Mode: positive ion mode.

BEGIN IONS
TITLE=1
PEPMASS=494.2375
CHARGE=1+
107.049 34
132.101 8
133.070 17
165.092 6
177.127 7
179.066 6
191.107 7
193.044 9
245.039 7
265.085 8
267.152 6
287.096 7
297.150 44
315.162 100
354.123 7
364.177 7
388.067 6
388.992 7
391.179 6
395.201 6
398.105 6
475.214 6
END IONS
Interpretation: Composition C25H36NO9+; not identified further. RT = 203 s.
Peak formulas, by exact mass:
107.049 = C7H7O+
165.092 = C10H13O2+
177.127 = C12H17O+
191.107 = C12H15O2+
265.085 = C17H13O3+
297.150 = C19H21O3+
315.162 = C22H21NO+•
364.177 = C19H26NO6+

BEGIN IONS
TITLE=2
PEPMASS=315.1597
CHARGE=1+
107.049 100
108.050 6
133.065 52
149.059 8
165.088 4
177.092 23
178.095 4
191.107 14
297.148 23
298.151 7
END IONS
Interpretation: Composition C19H23O4+; not identified further. Likely class: Diarylheptanoids. May be an in-source fragment. RT = 203 s.
Peak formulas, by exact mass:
107.049 = C7H7O+
133.065 = C9H9O+
149.059 = C9H9O2+
177.092 = C11H13O2+
191.107 = C12H15O2+
297.148 = C19H21O3+ (H2O lost)

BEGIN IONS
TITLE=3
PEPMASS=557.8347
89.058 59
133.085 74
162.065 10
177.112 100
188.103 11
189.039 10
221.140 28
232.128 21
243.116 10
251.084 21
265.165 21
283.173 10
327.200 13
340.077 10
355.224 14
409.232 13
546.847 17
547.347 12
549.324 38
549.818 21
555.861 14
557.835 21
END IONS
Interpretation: Unassigned. RT = 220 s

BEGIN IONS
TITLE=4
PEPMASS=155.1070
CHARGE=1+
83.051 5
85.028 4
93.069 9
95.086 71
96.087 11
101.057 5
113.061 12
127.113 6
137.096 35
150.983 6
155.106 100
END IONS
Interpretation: Tentative composition C9H15O2+. RT = 221 s.
Peak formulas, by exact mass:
85.028 = C4H5O2+ (C5H10 lost)
93.069 = C7H9+ (C2H6O2 lost)
95.086 = C7H11+ (C2H4O2 lost)
127.113 = C8H15O+ (CO lost)
137.096 = C9H13O+ (H2O lost)
155.106 = C9H15O2+ (precursor)

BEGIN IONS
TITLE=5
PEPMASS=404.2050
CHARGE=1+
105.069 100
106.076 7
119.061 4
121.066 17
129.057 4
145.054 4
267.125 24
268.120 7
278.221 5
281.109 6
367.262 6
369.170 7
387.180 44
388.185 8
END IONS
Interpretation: Composition C22H30NO6+; not identified further. RT = 288 s.
Peak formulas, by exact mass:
105.069 = C8H9+
267.125 = C17H17NO2+•
268.120 = C13H18NO5+
369.170 = C22H25O5+ (H2O + NH3 lost)
387.180 = C22H27O6+ (NH3 lost)

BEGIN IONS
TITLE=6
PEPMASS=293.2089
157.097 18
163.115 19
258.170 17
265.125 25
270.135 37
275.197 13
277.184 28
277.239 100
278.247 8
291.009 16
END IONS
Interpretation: Unknown. RT = 333 s

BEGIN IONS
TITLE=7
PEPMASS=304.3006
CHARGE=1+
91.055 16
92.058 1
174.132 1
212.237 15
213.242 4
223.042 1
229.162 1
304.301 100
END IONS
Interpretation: Benzododecinium, CCCCCCCCCCCC[N+](C)(C)Cc1ccccc1 or a close isomer (C21H38N, [M]+). Likely class: Benzene and substituted derivatives. RT = 341 s.
Possible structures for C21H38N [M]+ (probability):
Benzododecinium, CCCCCCCCCCCC[N+](C)(C)Cc1ccccc1 96%
something else 4%
Peak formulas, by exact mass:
91.055 = C7H7+
212.237 = C14H30N+ (C7H8 lost)
304.301 = C21H38N+ (precursor)

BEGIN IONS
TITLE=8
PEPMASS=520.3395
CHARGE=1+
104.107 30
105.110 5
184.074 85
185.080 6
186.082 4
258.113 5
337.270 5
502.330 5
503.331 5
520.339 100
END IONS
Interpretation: Fragments are those of a lysophosphatidylcholine. Mass fits LPC 18:2, C26H50NO7P, as [M+H]+. RT = 342 s.
Peak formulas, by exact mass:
104.107 = C5H14NO+
258.113 = C15H16NO3+
502.330 = C26H49NO6P+ (H2O lost)
520.339 = C26H51NO7P+ (precursor)

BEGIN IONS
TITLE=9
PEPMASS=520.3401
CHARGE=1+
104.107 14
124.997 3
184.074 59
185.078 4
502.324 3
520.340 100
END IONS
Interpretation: Level 3: LPC 18:2 | C26H50NO7P | [M+H]+. RT = 343 s.
Peak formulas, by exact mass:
104.107 = C5H14NO+
520.340 = C26H51NO7P+ (precursor)

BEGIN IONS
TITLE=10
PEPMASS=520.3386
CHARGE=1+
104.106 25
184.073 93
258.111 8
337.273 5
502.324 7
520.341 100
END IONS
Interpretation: lysophosphatidylcholine; LPC 18:2; C26H50NO7P; [M+H]+. RT = 344 s.
Peak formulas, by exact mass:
104.106 = C5H14NO+
184.073 = C5H15NO4P+
337.273 = C21H37O3+
520.341 = C26H51NO7P+ (precursor)

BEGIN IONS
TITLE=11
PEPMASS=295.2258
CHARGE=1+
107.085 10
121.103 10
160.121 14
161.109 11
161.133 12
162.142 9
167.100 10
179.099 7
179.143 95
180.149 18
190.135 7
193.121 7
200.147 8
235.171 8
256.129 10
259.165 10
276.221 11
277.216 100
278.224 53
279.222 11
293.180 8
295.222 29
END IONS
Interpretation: Likely formula C18H30O3 ([M+H]+, ion C18H31O3+). RT = 363 s.
Peak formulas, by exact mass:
107.085 = C8H11+
161.133 = C12H17+
179.143 = C12H19O+
193.121 = C12H17O2+
277.216 = C18H29O2+ (H2O lost)
278.224 = C18H30O2+•

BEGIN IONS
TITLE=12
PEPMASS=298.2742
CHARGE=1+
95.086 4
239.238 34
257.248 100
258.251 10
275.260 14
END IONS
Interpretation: Composition C18H36NO2+; not identified further. RT = 451 s.
Peak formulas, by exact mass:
95.086 = C7H11+
239.238 = C16H31O+ (C2H5NO lost)
257.248 = C16H33O2+ (C2H3N lost)

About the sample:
Source: Homo sapiens
MS platform: maXis
Preparation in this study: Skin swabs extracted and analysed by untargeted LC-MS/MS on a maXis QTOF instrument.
Clinical group: healthy
Material: skin swab
Data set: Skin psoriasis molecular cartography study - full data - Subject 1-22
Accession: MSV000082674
